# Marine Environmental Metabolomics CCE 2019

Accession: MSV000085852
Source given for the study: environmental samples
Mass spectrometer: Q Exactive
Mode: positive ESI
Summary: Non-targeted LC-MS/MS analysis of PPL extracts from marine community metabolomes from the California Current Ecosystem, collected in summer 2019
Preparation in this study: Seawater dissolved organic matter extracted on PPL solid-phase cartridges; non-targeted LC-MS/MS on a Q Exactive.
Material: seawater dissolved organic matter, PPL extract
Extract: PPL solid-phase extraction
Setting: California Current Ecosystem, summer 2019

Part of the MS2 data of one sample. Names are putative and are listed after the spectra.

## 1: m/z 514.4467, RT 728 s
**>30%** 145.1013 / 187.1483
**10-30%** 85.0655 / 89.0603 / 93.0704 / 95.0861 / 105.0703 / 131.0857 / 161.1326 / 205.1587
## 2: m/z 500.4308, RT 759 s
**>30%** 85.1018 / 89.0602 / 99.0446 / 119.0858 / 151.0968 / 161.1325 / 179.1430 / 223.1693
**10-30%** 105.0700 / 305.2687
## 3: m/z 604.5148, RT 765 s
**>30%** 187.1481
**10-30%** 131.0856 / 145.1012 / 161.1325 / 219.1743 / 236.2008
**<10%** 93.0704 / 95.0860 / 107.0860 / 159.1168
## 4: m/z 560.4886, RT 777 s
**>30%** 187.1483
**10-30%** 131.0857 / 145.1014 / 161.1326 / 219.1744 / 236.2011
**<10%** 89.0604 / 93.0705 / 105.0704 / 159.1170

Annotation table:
1 (514.4467): The ion is best explained as C30H60NO5+.
Assigned peaks: m/z 85.0655 C5H9O+; m/z 93.0704 C7H9+; m/z 95.0861 C7H11+; m/z 105.0703 C8H9+; m/z 131.0857 C10H11+; m/z 161.1326 C12H17+; m/z 187.1483 C14H19+; m/z 205.1587 C14H21O+
2 (500.4308): Formula only (level 4): ion C29H58NO5+; adduct uncertain.
Assigned peaks: m/z 85.1018 C6H13+; m/z 99.0446 C5H7O2+; m/z 105.0700 C8H9+; m/z 119.0858 C9H11+; m/z 151.0968 C6H15O4+; m/z 161.1325 C12H17+; m/z 179.1430 C12H19O+; m/z 223.1693 C14H23O2+; m/z 305.2687 C17H37O4+ (loss of C12H21NO)
3 (604.5148): Formula C34H66O7 ([M+NH4]+), rings plus double bonds: 2. No structure assigned.
Assigned peaks: m/z 93.0704 C7H9+; m/z 95.0860 C7H11+; m/z 107.0860 C8H11+; m/z 131.0856 C10H11+; m/z 159.1168 C12H15+; m/z 161.1325 C12H17+; m/z 187.1481 C14H19+; m/z 219.1743 C15H23O+; m/z 236.2008 C15H26NO+
4 (560.4886): Precursor ion composition C32H66NO6+; no structure assigned.
Assigned peaks: m/z 93.0705 C7H9+; m/z 105.0704 C8H9+; m/z 131.0857 C10H11+; m/z 159.1170 C12H15+; m/z 161.1326 C12H17+; m/z 187.1483 C14H19+; m/z 219.1744 C15H23O+; m/z 236.2011 C15H26NO+
